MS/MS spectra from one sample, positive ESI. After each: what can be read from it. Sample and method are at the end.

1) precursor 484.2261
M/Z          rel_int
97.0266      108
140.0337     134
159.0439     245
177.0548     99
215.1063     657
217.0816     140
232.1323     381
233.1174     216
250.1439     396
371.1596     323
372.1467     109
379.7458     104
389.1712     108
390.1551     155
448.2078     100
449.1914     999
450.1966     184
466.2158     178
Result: C22H34N3O9+; most likely C22H30N2O9 as [M+NH4]+. No structure assigned. Estimated probability 0.92. Retention time: 320 s.
Assigned peaks: 466.2158 C22H32N3O8+ (loss of H2O); 449.1914 C22H29N2O8+ (loss of H2O + NH3); 448.2078 C22H30N3O7+ (loss of 2 H2O); 390.1551 C20H24NO7+ (loss of C2H10N2O2); 389.1712 C20H25N2O6+ (loss of C2H9NO3); 371.1596 C20H23N2O5+; 250.1439 C14H20NO3+; 233.1174 C14H17O3+; 232.1323 C14H18NO2+; 217.0816 C8H13N2O5+; 215.1063 C14H15O2+; 177.0548 C10H9O3+; 159.0439 C10H7O2+; 140.0337 C6H6NO3+

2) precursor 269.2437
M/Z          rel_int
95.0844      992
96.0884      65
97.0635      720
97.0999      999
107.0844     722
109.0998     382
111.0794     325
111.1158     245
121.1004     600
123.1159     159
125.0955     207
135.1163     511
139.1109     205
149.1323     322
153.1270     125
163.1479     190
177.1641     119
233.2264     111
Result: The ion is C17H33O2+. Estimated probability 1.00. Retention time: 626 s.
Assigned peaks: 233.2264 C17H29+ (loss of 2 H2O); 153.1270 C10H17O+; 139.1109 C9H15O+; 135.1163 C10H15+; 125.0955 C8H13O+; 123.1159 C9H15+; 121.1004 C9H13+; 111.1158 C8H15+; 111.0794 C7H11O+; 109.0998 C8H13+; 107.0844 C8H11+; 97.0999 C7H13+; 97.0635 C6H9O+; 95.0844 C7H11+

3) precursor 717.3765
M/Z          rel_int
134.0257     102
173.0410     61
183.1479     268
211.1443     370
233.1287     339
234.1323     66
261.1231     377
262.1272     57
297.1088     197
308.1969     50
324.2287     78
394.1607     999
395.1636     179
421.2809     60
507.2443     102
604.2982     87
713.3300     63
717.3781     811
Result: C35H53N6O10+; most likely C35H52N6O10 as [M+H]+. No structure assigned. Likely class: Peptidomimetics. Estimated probability 0.98. Retention time: 311 s.
Assigned peaks: 717.3781 precursor; 211.1443 C11H19N2O2+; 183.1479 C10H19N2O+

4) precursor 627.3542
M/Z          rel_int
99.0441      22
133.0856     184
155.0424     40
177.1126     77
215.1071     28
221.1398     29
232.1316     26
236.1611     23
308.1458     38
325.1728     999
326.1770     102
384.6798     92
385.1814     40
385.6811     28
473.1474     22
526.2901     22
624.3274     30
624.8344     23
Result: The ion is C28H52N4NaO10+. Estimated probability 0.97. Retention time: 392 s.
Assigned peaks: 133.0856 C6H13O3+

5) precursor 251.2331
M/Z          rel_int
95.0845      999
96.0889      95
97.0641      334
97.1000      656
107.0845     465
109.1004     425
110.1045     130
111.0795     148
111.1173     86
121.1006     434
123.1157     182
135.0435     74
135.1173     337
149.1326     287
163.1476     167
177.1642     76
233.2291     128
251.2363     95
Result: The ion is C17H31O+. Estimated probability 0.92. Retention time: 628 s.
Assigned peaks: 251.2363 precursor; 177.1642 C13H21+ (loss of C4H10O); 163.1476 C12H19+ (loss of C5H12O); 149.1326 C11H17+; 135.1173 C10H15+; 123.1157 C9H15+; 121.1006 C9H13+; 111.1173 C8H15+; 111.0795 C7H11O+; 109.1004 C8H13+; 107.0845 C8H11+; 97.1000 C7H13+; 97.0641 C6H9O+; 95.0845 C7H11+

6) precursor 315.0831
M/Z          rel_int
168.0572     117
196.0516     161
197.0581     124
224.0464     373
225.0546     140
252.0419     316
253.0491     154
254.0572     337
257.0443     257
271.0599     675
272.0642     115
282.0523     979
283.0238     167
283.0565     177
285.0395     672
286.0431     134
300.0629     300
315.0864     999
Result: C17H15O6+; most likely C17H14O6 as [M+H]+. No structure assigned. Estimated probability 0.81. Retention time: 540 s.
Assigned peaks: 315.0864 precursor; 285.0395 C15H9O6+ (loss of C2H6); 271.0599 C15H11O5+ (loss of C2H4O); 257.0443 C14H9O5+ (loss of C3H6O); 253.0491 C15H9O4+ (loss of C2H6O2); 225.0546 C14H9O3+ (loss of C3H6O3); 197.0581 C13H9O2+

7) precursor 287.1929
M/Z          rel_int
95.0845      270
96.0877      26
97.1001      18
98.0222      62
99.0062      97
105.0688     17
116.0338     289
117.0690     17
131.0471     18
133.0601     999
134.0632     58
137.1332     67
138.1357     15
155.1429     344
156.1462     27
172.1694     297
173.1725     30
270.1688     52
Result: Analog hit: Asn-C12:0 | CCCCCCCCCCCC(=O)NC(CC(N)=O)C(=O)O | [M+H]+ | delta -28.0313 | -C2H4. (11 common, 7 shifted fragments) Likely C14H26N2O4, observed as [M+H]+. Probably C2H4 fewer (chain two carbons shorter); the site is not known. The link is tentative. Retention time: 454 s.
Assigned peaks: 270.1688 C14H24NO4+ (loss of NH3); 172.1694 C10H22NO+; 155.1429 C10H19O+; 137.1332 C10H17+; 133.0601 C4H9N2O3+; 116.0338 C4H6NO3+; 99.0062 C4H3O3+; 98.0222 C4H4NO2+; 97.1001 C7H13+; 95.0845 C7H11+

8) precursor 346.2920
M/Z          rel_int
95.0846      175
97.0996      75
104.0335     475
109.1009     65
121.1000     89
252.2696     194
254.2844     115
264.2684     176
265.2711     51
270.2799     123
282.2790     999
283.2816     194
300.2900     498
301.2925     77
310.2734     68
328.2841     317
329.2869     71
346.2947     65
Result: Ion C19H40NO4+; neutral C19H39NO4, RDBE 1; structure open. Retention time: 594 s.
Assigned peaks: 346.2947 precursor; 328.2841 C19H38NO3+ (loss of H2O); 310.2734 C19H36NO2+ (loss of 2 H2O); 300.2900 C18H38NO2+ (loss of CH2O2); 282.2790 C18H36NO+ (loss of CH2O2 + H2O); 270.2799 C17H36NO+ (loss of C2H4O3); 264.2684 C18H34N+ (loss of CH6O4); 254.2844 C17H36N+ (loss of C2H4O4); 252.2696 C17H34N+ (loss of C2H6O4); 121.1000 C9H13+; 109.1009 C8H13+; 104.0335 C3H6NO3+; 97.0996 C7H13+; 95.0846 C7H11+

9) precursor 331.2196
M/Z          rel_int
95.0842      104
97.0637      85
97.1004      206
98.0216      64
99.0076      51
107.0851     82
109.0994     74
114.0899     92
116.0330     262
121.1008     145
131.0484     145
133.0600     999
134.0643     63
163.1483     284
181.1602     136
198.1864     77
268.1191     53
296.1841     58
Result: C16H31N2O5+; most likely C16H30N2O5 as [M+H]+. No structure assigned. Likely class: Carboxylic acids and derivatives. Estimated probability 0.96. Retention time: 470 s.
Assigned peaks: 296.1841 C16H26NO4+ (loss of H2O + NH3); 198.1864 C12H24NO+; 163.1483 C12H19+; 133.0600 C4H9N2O3+; 131.0484 C9H7O+; 121.1008 C9H13+; 116.0330 C4H6NO3+; 114.0899 C6H12NO+; 109.0994 C8H13+; 107.0851 C8H11+; 99.0076 C4H3O3+; 98.0216 C4H4NO2+; 97.1004 C7H13+; 97.0637 C6H9O+; 95.0842 C7H11+

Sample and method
Organism or sample type: Photorhabdus or Xenorhabdus
Mass spectrometer: impact
Preparation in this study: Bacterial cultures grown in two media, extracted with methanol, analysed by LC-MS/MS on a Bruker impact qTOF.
Material: bacterial culture extract
Method: Bruker impact qTOF LC-MS/MS
Extract: methanol
Project: PhotoXeno Thai screen
